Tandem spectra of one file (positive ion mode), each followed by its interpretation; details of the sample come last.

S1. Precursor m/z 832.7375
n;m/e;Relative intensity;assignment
1;93.0696;6;C7H9+
2;95.0853;25;C7H11+
3;97.1010;9;C7H13+
4;107.0854;5;C8H11+
5;109.1011;17;C8H13+
6;111.1168;5;C8H15+
7;121.1012;14;C9H13+
8;123.1168;13;C9H15+
9;135.1169;14;C10H15+
10;137.1325;9;C10H17+
11;149.1326;8;C11H17+
12;151.1485;3;
13;161.1321;4;
14;163.1481;5;C12H19+
15;211.2053;3;
16;219.2108;4;
17;225.2213;5;C15H29O+
18;237.2213;10;C16H29O+
19;245.2272;4;C18H29+
20;251.2367;4;C17H31O+
21;263.2371;13;C18H31O+
22;265.2524;4;
23;337.2745;3;
24;533.4569;17;C34H61O4+
25;535.4722;100;C34H63O4+
26;537.4868;8;C34H65O4+
27;545.4576;4;
28;547.4724;27;C35H63O4+
29;549.4887;6;C35H65O4+
30;559.4720;20;C36H63O4+
31;561.4886;53;C36H65O4+
32;573.4882;48;C37H65O4+
33;575.5040;13;C37H67O4+
34;587.5037;25;C38H67O4+
35;589.5187;6;C38H69O4+
36;601.5194;9;C39H69O4+
Level 3: TG 49:3 | C52H94O6 | [M+NH4]+. RT = 26.9 min

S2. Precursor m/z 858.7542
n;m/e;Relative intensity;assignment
1;91.0539;2;
2;93.0697;4;
3;95.0854;17;C7H11+
4;97.1011;4;C7H13+
5;107.0855;4;C8H11+
6;109.1011;12;C8H13+
7;111.1168;3;
8;119.0857;2;
9;121.1013;8;C9H13+
10;123.1169;9;C9H15+
11;133.1013;4;
12;135.1170;6;C10H15+
13;137.1326;5;C10H17+
14;147.1170;3;
15;149.1326;5;C11H17+
16;151.1483;3;
17;161.1326;3;
18;163.1482;4;
19;175.1484;4;
20;225.2215;5;C15H29O+
21;245.2266;5;C18H29+
22;263.2373;14;C18H31O+
23;299.2582;3;
24;319.2637;3;
25;337.2743;4;
26;559.4730;6;C36H63O4+
27;561.4886;100;C36H65O4+
28;563.5028;5;C36H67O4+
29;573.4881;13;C37H65O4+
30;575.5048;4;C37H67O4+
31;585.4884;5;C38H65O4+
32;587.5036;12;C38H67O4+
33;599.5038;44;C39H67O4+
34;601.5198;3;
triacylglycerol; TG 51:4; C54H96O6; [M+NH4]+. RT = 26.9 min

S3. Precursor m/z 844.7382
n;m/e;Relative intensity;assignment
1;91.0540;14;C7H7+
2;93.0697;9;C7H9+
3;95.0853;35;C7H11+
4;97.1010;10;C7H13+
5;105.0698;13;C8H9+
6;107.0853;8;C8H11+
7;109.1011;26;C8H13+
8;119.0855;17;C9H11+
9;121.1011;19;C9H13+
10;123.1169;16;C9H15+
11;131.0855;9;C10H11+
12;133.1013;14;C10H13+
13;135.1168;14;C10H15+
14;137.1326;9;C10H17+
15;145.1013;9;C11H13+
16;147.1169;9;C11H15+
17;149.1326;8;C11H17+
18;161.1327;10;C12H17+
19;175.1482;7;C13H19+
20;203.1796;25;C15H23+
21;211.2056;11;C14H27O+
22;239.2371;17;C16H31O+
23;269.2266;12;C20H29+
24;285.2425;23;C17H33O3+
25;287.2366;9;C20H31O+
26;313.2738;37;C19H37O3+
27;523.4722;100;C33H63O4+
28;545.4568;22;C35H61O4+
29;547.4725;16;C35H63O4+
30;549.4880;14;C35H65O4+
31;551.5039;18;C35H67O4+
32;571.4728;53;C37H63O4+
33;573.4875;10;C37H65O4+
34;575.5038;18;C37H67O4+
35;577.5195;47;C37H69O4+
36;599.5041;20;C39H67O4+
triacylglycerol; TG 50:4; C53H94O6; [M+NH4]+. Sum composition; the individual chains are not resolved. RT = 27.0 min

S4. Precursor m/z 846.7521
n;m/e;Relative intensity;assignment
1;93.0696;3;
2;95.0853;12;C7H11+
3;97.1010;6;C7H13+
4;107.0855;3;
5;109.1011;8;C8H13+
6;111.1168;4;C8H15+
7;121.1012;10;C9H13+
8;123.1168;6;C9H15+
9;135.1169;12;C10H15+
10;137.1325;5;C10H17+
11;149.1326;6;C11H17+
12;163.1482;3;
13;219.2109;6;C16H27+
14;237.2214;15;C16H29O+
15;247.2423;4;
16;265.2526;11;C18H33O+
17;311.2582;4;C19H35O3+
18;339.2893;3;
19;547.4720;69;C35H63O4+
20;549.4874;11;C35H65O4+
21;573.4878;4;C37H65O4+
22;575.5037;100;C37H67O4+
23;601.5189;7;C39H69O4+
24;603.5353;5;C39H71O4+
triacylglycerol; TG 50:3; C53H96O6; [M+NH4]+. RT = 27.1 min

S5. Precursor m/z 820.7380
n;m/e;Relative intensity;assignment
1;93.0698;2;
2;95.0853;22;C7H11+
3;97.1010;8;C7H13+
4;107.0858;2;
5;109.1011;18;C8H13+
6;111.1169;5;C8H15+
7;121.1012;7;C9H13+
8;123.1168;12;C9H15+
9;135.1169;8;C10H15+
10;137.1325;7;C10H17+
11;149.1323;5;C11H17+
12;151.1480;2;
13;163.1483;3;
14;209.1903;2;
15;211.2057;11;C14H27O+
16;219.2107;3;
17;237.2211;6;C16H29O+
18;239.2370;10;C16H31O+
19;245.2262;3;
20;263.2372;10;C18H31O+
21;265.2522;6;C18H33O+
22;285.2413;4;
23;313.2738;4;C19H37O3+
24;521.4569;42;C33H61O4+
25;523.4722;81;C33H63O4+
26;547.4722;100;C35H63O4+
27;549.4882;40;C35H65O4+
28;575.5038;81;C37H67O4+
29;577.5180;10;C37H69O4+
30;603.5342;7;C39H71O4+
[M+NH4]+ of TG 48:2, C51H94O6 (rule-based lipid annotation). Only the total of carbons and double bonds is known. RT = 27.1 min

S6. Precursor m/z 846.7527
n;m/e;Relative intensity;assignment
1;93.0696;3;
2;95.0854;22;C7H11+
3;97.1010;7;C7H13+
4;107.0856;3;
5;109.1011;16;C8H13+
6;111.1168;4;
7;121.1011;10;C9H13+
8;123.1169;10;C9H15+
9;133.1014;2;
10;135.1169;11;C10H15+
11;137.1326;8;C10H17+
12;147.1171;3;
13;149.1326;6;C11H17+
14;151.1485;3;
15;163.1483;3;
16;175.1483;2;
17;211.2062;4;C14H27O+
18;219.2109;5;C16H27+
19;237.2216;12;C16H29O+
20;239.2372;6;C16H31O+
21;245.2264;4;C18H29+
22;263.2372;13;C18H31O+
23;265.2525;6;C18H33O+
24;311.2581;3;
25;313.2743;4;
26;337.2758;3;
27;547.4725;41;C35H63O4+
28;549.4879;100;C35H65O4+
29;573.4881;60;C37H65O4+
30;575.5039;68;C37H67O4+
31;601.5200;30;C39H69O4+
triacylglycerol; TG 50:3; C53H96O6; [M+NH4]+. Sum composition; the individual chains are not resolved. RT = 27.2 min

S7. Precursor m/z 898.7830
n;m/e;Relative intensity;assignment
1;93.0697;4;
2;95.0852;14;C7H11+
3;97.1010;3;
4;105.0693;2;
5;107.0856;5;C8H11+
6;109.1011;11;C8H13+
7;119.0856;2;
8;121.1012;8;C9H13+
9;123.1166;7;C9H15+
10;133.1014;3;
11;135.1170;6;C10H15+
12;137.1333;4;C10H17+
13;147.1165;3;
14;149.1323;5;C11H17+
15;151.1487;2;
16;161.1327;3;
17;163.1481;3;
18;175.1481;2;
19;245.2260;4;C18H29+
20;247.2418;3;
21;263.2369;15;C18H31O+
22;265.2528;9;C18H33O+
23;337.2730;4;
24;339.2892;5;C21H39O3+
25;599.5034;52;C39H67O4+
26;601.5193;100;C39H69O4+
Lipid: TG 54:5 (C57H100O6, [M+NH4]+). RT = 27.2 min

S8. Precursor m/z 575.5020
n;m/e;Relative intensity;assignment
1;91.0540;5;C7H7+
2;93.0697;12;C7H9+
3;95.0854;67;C7H11+
4;97.0645;2;
5;97.1010;16;C7H13+
6;99.0803;2;
7;105.0698;4;C8H9+
8;107.0855;11;C8H11+
9;109.1011;45;C8H13+
10;111.0803;2;
11;111.1168;7;C8H15+
12;119.0856;5;C9H11+
13;121.1012;19;C9H13+
14;123.1169;28;C9H15+
15;133.1013;8;C10H13+
16;135.1169;17;C10H15+
17;137.1326;16;C10H17+
18;139.1118;2;
19;147.1169;7;C11H15+
20;149.1326;11;C11H17+
21;151.1483;6;C11H19+
22;153.1276;3;C10H17O+
23;161.1327;8;C12H17+
24;163.1484;8;C12H19+
25;165.1639;3;C12H21+
26;175.1483;8;C13H19+
27;177.1638;3;C13H21+
28;189.1641;3;C14H21+
29;221.2268;3;C16H29+
30;237.2219;3;
31;239.2372;13;C16H31O+
32;245.2266;7;C18H29+
33;263.2372;24;C18H31O+
34;265.2528;3;C18H33O+
35;313.2740;3;
36;575.5038;100;C37H67O4+ (precursor)
The ion is C37H67O4+. Class: Glycerolipids. RT = 27.2 min

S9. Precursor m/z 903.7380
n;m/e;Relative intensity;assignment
1;95.0854;1;C7H11+
2;109.1010;1;C8H13+
3;121.1012;1;C9H13+
4;135.1170;1;C10H15+
5;263.2377;1;C18H31O+
6;265.2531;1;C18H33O+
7;303.2293;1;C18H32NaO2+
8;599.5041;8;C39H67O4+
9;601.5199;13;C39H69O4+
10;603.5336;1;
11;621.4866;12;
12;623.5019;15;
13;624.5057;1;
14;625.5169;2;
15;903.7419;100;C57H100NaO6+ (precursor)
Ion C57H100NaO6+, likely [M+Na]+ of C57H100O6; structure open. Class: Glycerolipids. RT = 27.3 min

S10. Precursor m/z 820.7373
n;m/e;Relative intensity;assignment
1;93.0698;4;
2;95.0853;23;C7H11+
3;97.1008;8;C7H13+
4;109.1010;21;C8H13+
5;111.1167;5;C8H15+
6;121.1010;10;C9H13+
7;123.1168;15;C9H15+
8;133.1011;3;
9;135.1167;8;C10H15+
10;137.1324;8;C10H17+
11;149.1320;3;
12;151.1483;3;
13;161.1316;2;
14;163.1477;3;
15;175.1476;3;
16;191.1797;3;
17;211.2057;11;C14H27O+
18;217.1941;2;
19;219.2105;3;
20;237.2214;3;
21;239.2371;9;C16H31O+
22;245.2263;5;C18H29+
23;263.2369;7;C18H31O+
24;265.2523;4;C18H33O+
25;285.2421;8;C17H33O3+
26;313.2738;15;C19H37O3+
27;339.2871;4;
28;519.4377;4;
29;521.4570;28;C33H61O4+
30;523.4718;78;C33H63O4+
31;547.4719;100;C35H63O4+
32;549.4879;33;C35H65O4+
33;551.5045;14;C35H67O4+
34;575.5038;60;C37H67O4+
35;577.5192;23;C37H69O4+
36;603.5360;3;
Lipid: TG 48:2 (C51H94O6, [M+NH4]+). Only the total of carbons and double bonds is known. RT = 27.3 min

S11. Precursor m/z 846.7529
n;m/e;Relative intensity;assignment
1;91.0539;4;
2;93.0696;7;C7H9+
3;95.0853;23;C7H11+
4;97.1010;7;C7H13+
5;107.0853;6;C8H11+
6;109.1010;18;C8H13+
7;111.1170;3;
8;121.1011;14;C9H13+
9;123.1168;13;C9H15+
10;133.1009;4;
11;135.1168;12;C10H15+
12;137.1324;7;C10H17+
13;147.1167;4;
14;149.1324;6;C11H17+
15;151.1484;3;
16;161.1323;4;C12H17+
17;163.1480;8;C12H19+
18;219.2109;4;C16H27+
19;237.2213;6;C16H29O+
20;239.2369;14;C16H31O+
21;243.2102;6;C18H27+
22;245.2269;3;
23;261.2211;10;C18H29O+
24;263.2369;7;C18H31O+
25;265.2525;4;C18H33O+
26;311.2588;4;C19H35O3+
27;313.2735;23;C19H37O3+
28;339.2883;4;C21H39O3+
29;547.4717;21;C35H63O4+
30;549.4877;52;C35H65O4+
31;551.5033;60;C35H67O4+
32;573.4879;100;C37H65O4+
33;575.5037;41;C37H67O4+
34;577.5186;11;C37H69O4+
35;601.5192;11;C39H69O4+
36;603.5358;4;
triacylglycerol; TG 50:3; C53H96O6; [M+NH4]+. Sum composition; the individual chains are not resolved. RT = 27.3 min

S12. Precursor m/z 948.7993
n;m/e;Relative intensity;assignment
1;269.2027;3;
2;287.3414;2;
3;293.1994;2;
4;311.2501;4;
5;339.2897;4;C21H39O3+
6;341.2939;10;
7;601.5358;11;C43H69O+
8;603.5416;100;
9;625.5372;11;
10;627.5406;57;
11;629.5534;4;
12;647.5160;13;
13;649.5011;15;
14;651.5266;6;
15;913.7581;5;
16;931.7504;48;
The ion is C61H106NO6+. RT = 27.4 min

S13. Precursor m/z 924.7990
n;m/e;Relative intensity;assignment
1;91.0539;39;C7H7+
2;93.0696;37;C7H9+
3;95.0853;87;C7H11+
4;97.1010;25;C7H13+
5;105.0698;36;C8H9+
6;107.0854;29;C8H11+
7;109.1010;52;C8H13+
8;117.0698;32;C9H9+
9;119.0854;43;C9H11+
10;121.1011;61;C9H13+
11;123.1168;33;C9H15+
12;131.0855;40;C10H11+
13;133.1013;41;C10H13+
14;135.1169;44;C10H15+
15;145.1011;27;C11H13+
16;149.1325;23;C11H17+
17;159.1169;22;C12H15+
18;161.1324;23;C12H17+
19;201.1638;27;C15H21+
20;203.1794;27;C15H23+
21;265.2527;34;C18H33O+
22;313.2521;34;C22H33O+
23;315.2679;23;C22H35O+
24;339.2892;40;C21H39O3+
25;575.5039;67;C37H67O4+
26;576.5076;26;
27;577.5189;90;C37H69O4+
28;578.5219;39;
29;601.5181;29;C39H69O4+
30;603.5347;45;C39H71O4+
31;625.5190;89;C41H69O4+
32;626.5229;41;
33;627.5347;44;C41H71O4+
34;628.5376;22;
35;651.5344;100;C43H71O4+
36;652.5390;50;
Level 3: TG 56:6 | C59H102O6 | [M+NH4]+. Only the total of carbons and double bonds is known. RT = 27.4 min

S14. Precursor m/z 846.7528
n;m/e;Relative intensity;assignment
1;93.0696;11;C7H9+
2;95.0853;32;C7H11+
3;97.1010;10;C7H13+
4;105.0697;4;
5;107.0855;9;C8H11+
6;109.1011;21;C8H13+
7;111.1169;6;C8H15+
8;121.1011;17;C9H13+
9;123.1167;14;C9H15+
10;133.1012;5;C10H13+
11;135.1169;14;C10H15+
12;137.1328;9;C10H17+
13;147.1170;4;C11H15+
14;149.1326;8;C11H17+
15;151.1479;4;
16;161.1322;5;C12H17+
17;163.1484;10;C12H19+
18;177.1636;4;C13H21+
19;219.2105;4;C16H27+
20;237.2210;7;C16H29O+
21;239.2370;20;C16H31O+
22;243.2106;9;C18H27+
23;261.2210;8;C18H29O+
24;263.2370;7;C18H31O+
25;265.2523;7;C18H33O+
26;285.2430;4;
27;313.2735;32;C19H37O3+
28;339.2895;4;
29;523.4713;14;C33H63O4+
30;547.4723;36;C35H63O4+
31;549.4877;58;C35H65O4+
32;551.5035;67;C35H67O4+
33;573.4879;100;C37H65O4+
34;575.5037;47;C37H67O4+
35;577.5189;33;C37H69O4+
36;601.5196;19;C39H69O4+
triacylglycerol; TG 50:3; C53H96O6; [M+NH4]+. Only the total of carbons and double bonds is known. RT = 27.5 min

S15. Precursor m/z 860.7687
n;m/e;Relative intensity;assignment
1;93.0696;7;C7H9+
2;95.0853;32;C7H11+
3;97.1010;11;C7H13+
4;107.0855;6;C8H11+
5;109.1011;22;C8H13+
6;111.1169;6;C8H15+
7;121.1012;16;C9H13+
8;123.1169;15;C9H15+
9;135.1169;16;C10H15+
10;137.1326;11;C10H17+
11;149.1326;11;C11H17+
12;151.1483;5;C11H19+
13;161.1329;4;
14;163.1482;7;C12H19+
15;175.1480;4;C13H19+
16;225.2214;5;C15H29O+
17;233.2266;4;C17H29+
18;239.2367;6;C16H31O+
19;245.2270;5;C18H29+
20;247.2432;4;
21;251.2369;8;C17H31O+
22;263.2374;14;C18H31O+
23;265.2528;14;C18H33O+
24;313.2737;6;C19H37O3+
25;337.2730;4;
26;339.2896;13;C21H39O3+
27;561.4887;63;C36H65O4+
28;563.5041;100;C36H67O4+
29;565.5203;8;C36H69O4+
30;573.4883;12;C37H65O4+
31;575.5042;48;C37H67O4+
32;577.5188;9;C37H69O4+
33;587.5037;53;C38H67O4+
34;589.5194;14;C38H69O4+
35;601.5200;47;C39H69O4+
36;603.5359;13;C39H71O4+
triacylglycerol; TG 51:3; C54H98O6; [M+NH4]+. Sum composition; the individual chains are not resolved. RT = 27.5 min

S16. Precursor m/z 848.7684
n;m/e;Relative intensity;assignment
1;95.0852;15;C7H11+
2;109.1009;9;C8H13+
3;111.1166;3;
4;121.1014;6;C9H13+
5;123.1169;9;C9H15+
6;128.1234;3;
7;135.1171;11;C10H15+
8;149.1324;5;C11H17+
9;160.0499;3;
10;165.9482;3;
11;219.2102;5;C16H27+
12;237.2216;8;C16H29O+
13;239.2368;9;C16H31O+
14;240.9576;3;
15;247.2408;7;
16;250.8081;3;
17;265.2520;16;C18H33O+
18;464.0292;2;
19;549.4874;100;C35H65O4+
20;575.5039;66;C37H67O4+
21;577.5185;65;C37H69O4+
22;589.0709;3;
23;603.5339;17;C39H71O4+
24;620.0826;3;
Lipid: TG 50:2 (C53H98O6, [M+NH4]+). Only the total of carbons and double bonds is known. RT = 27.5 min

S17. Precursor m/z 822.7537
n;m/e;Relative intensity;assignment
1;95.0852;14;C7H11+
2;97.1013;4;
3;109.1010;9;C8H13+
4;111.1170;3;
5;123.1165;8;C9H15+
6;135.1168;4;
7;137.1333;4;
8;149.1342;2;
9;211.2056;6;C14H27O+
10;224.0343;2;
11;237.2210;3;
12;239.2365;12;C16H31O+
13;265.2521;5;C18H33O+
14;301.2485;2;
15;382.9633;2;
16;523.4713;57;C33H63O4+
17;542.3027;3;
18;549.4879;100;C35H65O4+
19;551.5023;25;C35H67O4+
20;577.5184;51;C37H69O4+
21;588.9055;3;
22;745.3354;2;
23;778.4729;2;
24;794.6407;2;
[M+NH4]+ of TG 48:1, C51H96O6 (rule-based lipid annotation). RT = 27.5 min

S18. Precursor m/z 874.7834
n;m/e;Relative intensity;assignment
1;575.5017;100;C37H67O4+
2;577.5011;33;
3;601.5056;44;C38H67NO4+•
4;603.5203;36;C38H69NO4+•
5;839.7135;4;
6;857.7067;31;
The ion is C55H104NO6+. Class: Glycerolipids. RT = 27.6 min

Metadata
Instrument: LTQ Velos ETD
This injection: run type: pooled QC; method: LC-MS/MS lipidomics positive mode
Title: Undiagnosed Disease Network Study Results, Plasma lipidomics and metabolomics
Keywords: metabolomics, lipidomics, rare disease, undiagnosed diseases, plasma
